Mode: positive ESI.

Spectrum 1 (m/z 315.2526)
- Dominant, > 40 %: 121.101 [C9H13+]	139.111 [C9H15O+]	203.128 [C10H19O4+]	259.190 [C14H27O4+ (*OC(=O)CCCCCCCCC(=O)OCCCC)]
- Intermediate, 10–40 %: 55.054 [C4H7+]	67.054 [C5H7+]	69.070 [C5H9+]	79.054 [C6H7+]	81.070 [C6H9+]	83.049 [C5H7O+]	93.070 [C7H9+]	95.085 [C7H11+]	97.065 [C6H9O+]	97.101 [C7H13+]	149.096 [C10H13O+]	157.122 [C9H17O2+ (*CCCCC(=O)OCCCC)]
- Minor, ≤ 10 %: 57.070 [C4H9+ (*CCCC)]	74.957	110.112	177.969	212.894	247.835
Assignment: Level 2: Dibutyl sebacate | C18H34O4 | [M+H]+ | CCCCOC(=O)CCCCCCCCC(=O)OCCCC. (Fatty Acyls). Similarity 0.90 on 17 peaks. RT 2.6 min.

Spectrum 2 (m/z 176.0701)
- Dominant, > 40 %: 130.065 [C9H8N+ (CH2O2 lost)]	158.060 [C10H8NO+ (H2O lost)]	176.070 [precursor]
- Intermediate, 10–40 %: 55.935	58.995	72.081	87.026	148.075 [C9H10NO+ (CO lost)]	159.047
- Minor, ≤ 10 %: 55.054 [C4H7+]	86.990	113.042	128.951	146.961	152.938	153.956	161.047
Assignment: Likely formula C10H9NO2 ([M+H]+, ion C10H10NO2+). Estimated probability 0.92. RT 2.6 min.

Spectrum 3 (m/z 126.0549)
- Dominant, > 40 %: 108.044 [C6H6NO+ (H2O lost)]	126.055 [precursor]
- Intermediate, 10–40 %: 80.049 [C5H6N+ (CH2O2 lost)]	84.044 [C4H6NO+ (C2H2O lost)]
- Minor, ≤ 10 %: 70.065 [C4H8N+ (C2O2 lost)]	81.033 [C5H5O+ (CH3NO lost)]	84.081	84.960	89.940	98.060 [C5H8NO+ (CO lost)]	107.951
Assignment: Likely formula C6H7NO2 ([M+H]+, ion C6H8NO2+). Estimated probability 0.93. RT 2.6 min.
Candidates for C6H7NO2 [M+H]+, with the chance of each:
- 4-Aminocatechol, Nc1ccc(O)c(O)c1 (0.13)
- 3-aminobenzene-1,2-diol, Nc1cccc(O)c1O (0.03)
- 4-aminobenzene-1,3-diol, Nc1ccc(O)cc1O (0.03)
- something else (0.81)

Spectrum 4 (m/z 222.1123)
- Dominant, > 40 %: 58.065 [C3H8N+]	119.049 [C8H7O+]	222.112 [precursor]
- Intermediate, 10–40 %: 118.041 [C8H6O+•]	135.045 [C8H7O2+ (C4H9NO lost)]	163.039 [C9H7O3+ (C3H9N lost)]	178.122 [C11H16NO+ (CO2 lost)]
- Minor, ≤ 10 %: 59.073	107.049 [C7H7O+]	116.005	150.192	177.049
Assignment: Composition C12H16NO3+; not identified further. Estimated probability 1.00. RT 2.6 min.

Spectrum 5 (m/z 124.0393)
- Dominant, > 40 %: 124.039 [precursor]
- Intermediate, 10–40 %: 96.044 [C5H6NO+ (CO lost)]	112.039
- Minor, ≤ 10 %: 58.964	65.011	68.050 [C4H6N+ (C2O2 lost)]	78.033 [C5H4N+ (CH2O2 lost)]	80.049 [C5H6N+ (CO2 lost)]	81.070	95.972
Assignment: Composition C6H6NO2+; not identified further. Estimated probability 1.00. RT 2.6 min.

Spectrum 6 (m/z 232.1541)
- Dominant, > 40 %: 85.028 [C4H5O2+]
- Intermediate, 10–40 %: 173.081 [C8H13O4+ (C3H9N lost)]	232.154 [precursor]
- Minor, ≤ 10 %: 60.081 [C3H10N+]
Assignment: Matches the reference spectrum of CAR 4:0: C11H22NO4, ion [M]+. The spectrum gives chain length, not branching or attachment site. Compound class: acylcarnitine. RT 2.6 min.

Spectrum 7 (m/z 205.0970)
- Dominant, > 40 %: 146.060 [C9H8NO+ (C2H5NO lost)]	188.070 [C11H10NO2+ (NH3 lost)]
- Intermediate, 10–40 %: 118.065 [C8H8N+ (*c1c[nH]c2ccccc12)]	132.081 [C9H10N+ (*Cc1c[nH]c2ccccc12)]	144.081 [C10H10N+ (CH3NO2 lost)]	159.092 [C10H11N2+ tryptophan immonium]
- Minor, ≤ 10 %: 142.065 [C10H8N+ (CH5NO2 lost)]	143.073	170.060 [C11H8NO+ (H2O + NH3 lost)]
Assignment: C11H12N2O2, seen as [M+H]+. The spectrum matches Tryptophan, NC(Cc1c[nH]c2ccccc12)C(=O)O (MSI level 2). (Organoheterocyclic compounds / Indoles and derivatives). RT 2.7 min.

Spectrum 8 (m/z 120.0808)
- Dominant, > 40 %: 120.081 [precursor]
- Intermediate, 10–40 %: 103.054 [C8H7+ (NH3 lost)]
- Minor, ≤ 10 %: 55.957	82.063	92.049 [C6H6N+ (C2H4 lost)]	93.070 [C7H9+ (HCN lost)]	97.008
Assignment: Composition C8H10N+; not identified further. Likely class: Organonitrogen compounds. Estimated probability 1.00. RT 2.7 min.

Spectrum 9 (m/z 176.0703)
- Dominant, > 40 %: 130.065 [C9H8N+ (CH2O2 lost)]	158.060 [C10H8NO+ (H2O lost)]	176.070 [precursor]
- Intermediate, 10–40 %: 87.026
- Minor, ≤ 10 %: 55.935	72.081	90.947	128.951	132.044 [C8H6NO+ (C2H4O lost)]	135.944	146.962	148.076 [C9H10NO+ (CO lost)]	159.047
Assignment: Likely formula C10H9NO2 ([M+H]+, ion C10H10NO2+). Estimated probability 0.93. RT 2.7 min.

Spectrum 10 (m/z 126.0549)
- Dominant, > 40 %: 108.044 [C6H6NO+ (H2O lost)]	126.055 [precursor]
- Intermediate, 10–40 %: 80.049 [C5H6N+ (CH2O2 lost)]	84.044 [C4H6NO+ (C2H2O lost)]
- Minor, ≤ 10 %: 53.039 [C4H5+ (C2H3NO2 lost)]	55.054 [C4H7+ (C2HNO2 lost)]	56.050 [C3H6N+ (C3H2O2 lost)]	70.065 [C4H8N+ (C2O2 lost)]	71.929	81.033 [C5H5O+ (CH3NO lost)]	84.960	89.940	98.060 [C5H8NO+ (CO lost)]	107.950	109.028 [C6H5O2+ (NH3 lost)]
Assignment: Likely formula C6H7NO2 ([M+H]+, ion C6H8NO2+). Estimated probability 0.93. RT 2.7 min.
Candidates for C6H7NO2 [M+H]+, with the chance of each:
- 4-Aminocatechol, Nc1ccc(O)c(O)c1 (0.13)
- 3-aminobenzene-1,2-diol, Nc1cccc(O)c1O (0.03)
- 4-aminobenzene-1,3-diol, Nc1ccc(O)cc1O (0.03)
- something else (0.81)

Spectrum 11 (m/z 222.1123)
- Dominant, > 40 %: 58.065 [C3H8N+]	119.049 [C8H7O+]	222.112 [precursor]
- Intermediate, 10–40 %: 107.049 [C7H7O+]	118.041 [C8H6O+•]	135.044 [C8H7O2+ (C4H9NO lost)]	163.039 [C9H7O3+ (C3H9N lost)]	178.123 [C11H16NO+ (CO2 lost)]
- Minor, ≤ 10 %: 54.975	91.903	105.070 [C8H9+]	113.973	135.864	147.136
Assignment: Composition C12H16NO3+; not identified further. Estimated probability 1.00. RT 2.7 min.

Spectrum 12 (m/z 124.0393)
- Dominant, > 40 %: 124.039 [precursor]
- Intermediate, 10–40 %: 96.044 [C5H6NO+ (CO lost)]	112.039
- Minor, ≤ 10 %: 78.034 [C5H4N+ (CH2O2 lost)]	79.054	80.049 [C5H6N+ (CO2 lost)]	96.081
Assignment: Composition C6H6NO2+; not identified further. Estimated probability 1.00. RT 2.7 min.

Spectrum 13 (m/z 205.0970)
- Dominant, > 40 %: 146.060 [C9H8NO+ (C2H5NO lost)]	188.070 [C11H10NO2+ (NH3 lost)]
- Intermediate, 10–40 %: 118.065 [C8H8N+ (*c1c[nH]c2ccccc12)]	132.081 [C9H10N+ (*Cc1c[nH]c2ccccc12)]	144.081 [C10H10N+ (CH3NO2 lost)]
- Minor, ≤ 10 %: 143.073	159.091 [C10H11N2+ tryptophan immonium]	170.060 [C11H8NO+ (H2O + NH3 lost)]
Assignment: Neutral formula C11H12N2O2 ([M+H]+); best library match Tryptophan, SMILES NC(Cc1c[nH]c2ccccc12)C(=O)O. Stereochemistry is not determined. Compound class: Organoheterocyclic compounds > Indoles and derivatives. RT 2.7 min.

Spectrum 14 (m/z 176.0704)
- Dominant, > 40 %: 130.065 [C9H8N+ (CH2O2 lost)]	158.060 [C10H8NO+ (H2O lost)]	176.070 [precursor]
- Minor, ≤ 10 %: 55.935	146.961	148.075 [C9H10NO+ (CO lost)]
Assignment: Likely formula C10H9NO2 ([M+H]+, ion C10H10NO2+). Estimated probability 0.93. RT 2.8 min.

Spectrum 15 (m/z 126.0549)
- Dominant, > 40 %: 108.044 [C6H6NO+ (H2O lost)]	126.055 [precursor]
- Intermediate, 10–40 %: 80.049 [C5H6N+ (CH2O2 lost)]	84.044 [C4H6NO+ (C2H2O lost)]	84.960	98.060 [C5H8NO+ (CO lost)]
- Minor, ≤ 10 %: 53.039 [C4H5+ (C2H3NO2 lost)]	55.054 [C4H7+ (C2HNO2 lost)]	70.065 [C4H8N+ (C2O2 lost)]	81.034 [C5H5O+ (CH3NO lost)]	89.940	102.956	107.950
Assignment: Likely formula C6H7NO2 ([M+H]+, ion C6H8NO2+). Estimated probability 0.93. RT 2.8 min.
Candidates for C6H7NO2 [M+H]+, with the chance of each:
- 4-Aminocatechol, Nc1ccc(O)c(O)c1 (0.13)
- 3-aminobenzene-1,2-diol, Nc1cccc(O)c1O (0.03)
- 4-aminobenzene-1,3-diol, Nc1ccc(O)cc1O (0.03)
- something else (0.81)

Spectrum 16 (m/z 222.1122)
- Dominant, > 40 %: 58.065 [C3H8N+]	119.049 [C8H7O+]	222.112 [precursor]
- Intermediate, 10–40 %: 59.073	118.042 [C8H6O+•]	135.044 [C8H7O2+ (C4H9NO lost)]	163.039 [C9H7O3+ (C3H9N lost)]	178.122 [C11H16NO+ (CO2 lost)]
- Minor, ≤ 10 %: 60.081 [C3H10N+]	91.065	107.050 [C7H7O+]	145.905
Assignment: Composition C12H16NO3+; not identified further. Estimated probability 1.00. RT 2.8 min.

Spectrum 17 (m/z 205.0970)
- Dominant, > 40 %: 146.060 [C9H8NO+ (C2H5NO lost)]	188.070 [C11H10NO2+ (NH3 lost)]
- Intermediate, 10–40 %: 118.065 [C8H8N+ (*c1c[nH]c2ccccc12)]	132.081 [C9H10N+ (*Cc1c[nH]c2ccccc12)]	144.081 [C10H10N+ (CH3NO2 lost)]
- Minor, ≤ 10 %: 143.073	159.092 [C10H11N2+ tryptophan immonium]	170.060 [C11H8NO+ (H2O + NH3 lost)]
Assignment: [M+H]+, C11H12N2O2, NC(Cc1c[nH]c2ccccc12)C(=O)O, Tryptophan [level 2]. Belongs to Organoheterocyclic compounds > Indoles and derivatives. RT 2.8 min.

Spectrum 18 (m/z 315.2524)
- Dominant, > 40 %: 121.101 [C9H13+]	139.112 [C9H15O+]	203.127 [C10H19O4+]	259.191 [C14H27O4+ (*OC(=O)CCCCCCCCC(=O)OCCCC)]
- Intermediate, 10–40 %: 67.054 [C5H7+]	69.070 [C5H9+]	81.070 [C6H9+]	93.070 [C7H9+]	95.085 [C7H11+]	97.065 [C6H9O+]	97.101 [C7H13+]
- Minor, ≤ 10 %: 55.054 [C4H7+]	61.074	75.017	83.049 [C5H7O+]	111.117 [C8H15+]	157.123 [C9H17O2+ (*CCCCC(=O)OCCCC)]	218.229
Assignment: Neutral formula C18H34O4 ([M+H]+); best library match Dibutyl sebacate, SMILES CCCCOC(=O)CCCCCCCCC(=O)OCCCC. (Fatty Acyls). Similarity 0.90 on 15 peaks. RT 2.8 min.

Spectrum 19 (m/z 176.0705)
- Dominant, > 40 %: 130.065 [C9H8N+ (CH2O2 lost)]	158.060 [C10H8NO+ (H2O lost)]	176.070 [precursor]
- Minor, ≤ 10 %: 55.935	128.951	148.076 [C9H10NO+ (CO lost)]
Assignment: Likely formula C10H9NO2 ([M+H]+, ion C10H10NO2+). Estimated probability 0.94. RT 2.8 min.

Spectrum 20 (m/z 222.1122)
- Dominant, > 40 %: 58.065 [C3H8N+]	119.049 [C8H7O+]	222.112 [precursor]
- Intermediate, 10–40 %: 59.073	107.049 [C7H7O+]	118.041 [C8H6O+•]	135.044 [C8H7O2+ (C4H9NO lost)]	163.039 [C9H7O3+ (C3H9N lost)]	178.123 [C11H16NO+ (CO2 lost)]
- Minor, ≤ 10 %: 136.961
Assignment: Composition C12H16NO3+; not identified further. Estimated probability 1.00. RT 2.8 min.

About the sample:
Organism: Mus musculus
Acquired on: Q Exactive
Run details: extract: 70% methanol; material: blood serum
Dataset: BAAT knockout mouse metabolome
Repository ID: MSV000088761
